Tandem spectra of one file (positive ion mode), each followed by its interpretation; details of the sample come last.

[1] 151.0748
{"ions": [[105.0695, 100.0, "C8H9+"], [91.0540, 53.2, "C7H7+"], [103.0546, 32.8, "C8H7+"], [133.0649, 32.4, "C9H9O+"], [107.0851, 23.7, "C8H11+"], [92.0592, 14.4], [106.0715, 13.8], [135.0295, 8.6], [120.0644, 7.7], [104.0560, 7.2], [134.0692, 6.9], [108.0925, 6.4], [119.0503, 4.8], [123.0772, 4.1]]}
-> C9H11O2+; most likely C9H10O2 as [M+H]+. No structure assigned. Class: Benzene and substituted derivatives. RT = 4.2 min.
Chance of each structure for C9H10O2 [M+H]+: 3,5-dimethylbenzoic acid, Cc1cc(C)cc(C(=O)O)c1 12%; 3,4-Dimethylbenzoic acid, Cc1ccc(C(=O)O)cc1C 5%; 2,4-dimethylbenzoic acid, Cc1ccc(C(=O)O)c(C)c1 4%; not listed 79%

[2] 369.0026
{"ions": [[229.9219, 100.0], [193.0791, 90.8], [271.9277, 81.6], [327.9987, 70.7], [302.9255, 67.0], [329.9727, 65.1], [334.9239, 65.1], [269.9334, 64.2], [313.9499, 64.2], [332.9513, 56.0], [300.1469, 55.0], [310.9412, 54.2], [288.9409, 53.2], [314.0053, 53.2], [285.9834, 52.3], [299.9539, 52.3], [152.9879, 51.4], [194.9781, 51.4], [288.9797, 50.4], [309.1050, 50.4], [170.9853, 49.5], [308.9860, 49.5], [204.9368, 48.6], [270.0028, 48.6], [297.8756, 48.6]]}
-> Unknown. RT = 4.4 min

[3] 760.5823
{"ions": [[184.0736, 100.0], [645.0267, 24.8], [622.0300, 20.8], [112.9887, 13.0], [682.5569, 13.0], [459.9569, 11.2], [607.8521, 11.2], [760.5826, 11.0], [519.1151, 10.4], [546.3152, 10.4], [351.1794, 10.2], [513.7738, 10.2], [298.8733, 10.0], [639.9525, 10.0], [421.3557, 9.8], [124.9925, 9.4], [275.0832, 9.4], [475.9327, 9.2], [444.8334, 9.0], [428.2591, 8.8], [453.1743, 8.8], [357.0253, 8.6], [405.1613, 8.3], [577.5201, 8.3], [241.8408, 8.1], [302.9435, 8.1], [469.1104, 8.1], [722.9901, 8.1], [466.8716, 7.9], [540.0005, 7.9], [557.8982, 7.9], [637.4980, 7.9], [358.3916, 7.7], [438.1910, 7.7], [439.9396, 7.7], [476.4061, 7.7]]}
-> Fragments are those of a phosphatidylcholine. Mass fits PC 34:1, C42H82NO8P, as [M+H]+. RT = 5.8 min

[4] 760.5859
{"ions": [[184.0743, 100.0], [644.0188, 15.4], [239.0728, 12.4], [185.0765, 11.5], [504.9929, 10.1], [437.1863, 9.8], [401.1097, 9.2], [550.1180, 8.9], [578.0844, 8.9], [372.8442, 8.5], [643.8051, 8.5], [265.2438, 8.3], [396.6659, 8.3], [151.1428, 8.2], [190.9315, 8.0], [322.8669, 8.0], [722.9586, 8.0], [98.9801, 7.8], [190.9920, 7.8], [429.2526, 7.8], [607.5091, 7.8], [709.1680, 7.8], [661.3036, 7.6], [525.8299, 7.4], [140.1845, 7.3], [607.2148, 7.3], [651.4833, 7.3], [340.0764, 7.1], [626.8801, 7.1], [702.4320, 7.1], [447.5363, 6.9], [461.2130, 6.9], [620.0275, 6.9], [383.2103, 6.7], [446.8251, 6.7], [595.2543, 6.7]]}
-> phosphatidylcholine; PC 34:1; C42H82NO8P; [M+H]+. RT = 6.4 min

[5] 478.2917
{"ions": [[337.2722, 100.0, "C21H37O3+"], [338.2787, 21.2, "C17H41NO3P+"], [123.1189, 17.2], [93.0705, 14.0, "C7H9+"], [264.2355, 12.6], [184.0760, 11.4], [263.2340, 11.0, "C18H31O+"], [109.1002, 10.9, "C8H13+"], [369.3423, 10.7], [194.9389, 10.5], [96.0923, 10.0], [149.1303, 9.5], [161.1343, 9.5], [189.0215, 9.5], [414.1624, 9.5], [384.2690, 9.3], [175.1462, 9.0, "C13H19+"], [452.0844, 9.0], [119.0870, 8.8], [158.9576, 8.8], [151.1103, 8.6, "C10H15O+"], [207.0618, 8.6], [382.3792, 8.6], [113.0624, 8.4], [197.1120, 8.4], [392.1466, 8.1], [365.9195, 7.9], [398.3505, 7.9], [98.9737, 7.8], [343.7586, 7.8], [121.0935, 7.6], [275.1115, 7.6], [275.7556, 7.6], [306.2928, 7.2], [95.0825, 7.1], [220.9325, 7.1]]}
-> Ion formula C23H45NO7P+; adduct and structure open. Class: Glycerophospholipids. RT = 6.5 min

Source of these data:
Sample origin: Homo sapiens
Mass spectrometer: maXis
Study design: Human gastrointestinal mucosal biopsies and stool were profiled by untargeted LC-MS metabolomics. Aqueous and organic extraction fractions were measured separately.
This injection: material: gastrointestinal mucosal biopsy or stool; method: organic extract, maXis
Data set: Human dataset
